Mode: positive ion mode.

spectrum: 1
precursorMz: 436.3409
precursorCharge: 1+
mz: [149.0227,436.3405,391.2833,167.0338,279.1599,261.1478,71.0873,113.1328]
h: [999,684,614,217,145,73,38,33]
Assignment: Ion C26H46NO4+, likely [M+NH4]+ of C26H42O4; structure open. Class: Benzene and substituted derivatives. Confidence 0.94. Retention 228 s.
Annotated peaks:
  149.0227: C8H5O3+
  167.0338: C8H7O4+
  279.1599: C16H23O4+
  391.2833: C24H39O4+
  436.3405: precursor

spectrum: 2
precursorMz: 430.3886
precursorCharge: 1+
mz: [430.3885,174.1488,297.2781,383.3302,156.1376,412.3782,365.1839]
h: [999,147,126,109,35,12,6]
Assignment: Ion C25H52NO4+, likely [M+H]+ of C25H51NO4; structure open. Class: Fatty Acyls. Confidence 0.95. Retention 261 s.
Annotated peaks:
  156.1376: C9H18NO+
  174.1488: C9H20NO2+
  297.2781: C19H37O2+
  412.3782: C25H50NO3+
  430.3885: precursor
Structure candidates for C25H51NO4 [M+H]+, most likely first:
  CCCCCCCCCCCCCCCC(=O)OC(C)CN(CC(C)O)CC(C)O (in silico) (0.17)
  none of these (0.83)

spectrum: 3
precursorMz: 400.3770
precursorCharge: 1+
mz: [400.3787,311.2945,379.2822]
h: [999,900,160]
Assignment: The ion is C24H50NO3+. Confidence 0.94. Retention 180 s.
Annotated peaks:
  311.2945: C20H39O2+
  400.3787: precursor

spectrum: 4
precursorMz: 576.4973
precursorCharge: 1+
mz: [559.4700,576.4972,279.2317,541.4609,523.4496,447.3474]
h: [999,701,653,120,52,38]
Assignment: Ion C36H66NO4+, likely [M+NH4]+ of C36H62O4; structure open. Class: Fatty Acyls. Confidence 0.98. Retention 241 s.
Annotated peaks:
  279.2317: C18H31O2+
  523.4496: C36H59O2+
  541.4609: C36H61O3+
  559.4700: C36H63O4+
  576.4972: precursor

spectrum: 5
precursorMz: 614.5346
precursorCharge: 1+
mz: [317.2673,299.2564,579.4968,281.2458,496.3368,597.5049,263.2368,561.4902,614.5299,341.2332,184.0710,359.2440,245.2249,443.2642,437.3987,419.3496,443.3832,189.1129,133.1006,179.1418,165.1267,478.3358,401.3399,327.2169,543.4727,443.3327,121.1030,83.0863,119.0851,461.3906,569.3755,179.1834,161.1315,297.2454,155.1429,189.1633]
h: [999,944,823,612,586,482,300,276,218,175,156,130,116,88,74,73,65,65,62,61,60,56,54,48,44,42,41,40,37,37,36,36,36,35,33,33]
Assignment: The ion is C36H72NO6+. Confidence 0.95. Retention 192 s.
Annotated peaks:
  83.0863: C6H11+
  133.1006: C10H13+
  165.1267: C11H17O+
  189.1129: C9H17O4+
  245.2249: C18H29+
  263.2368: C18H31O+
  281.2458: C18H33O2+
  299.2564: C18H35O3+
  317.2673: C18H37O4+
  327.2169: C18H31O5+
  359.2440: C19H35O6+
  437.3987: C28H53O3+
  561.4902: C36H65O4+
  579.4968: C36H67O5+
  614.5299: precursor

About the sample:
Sample metadata: run type: pooled QC
Data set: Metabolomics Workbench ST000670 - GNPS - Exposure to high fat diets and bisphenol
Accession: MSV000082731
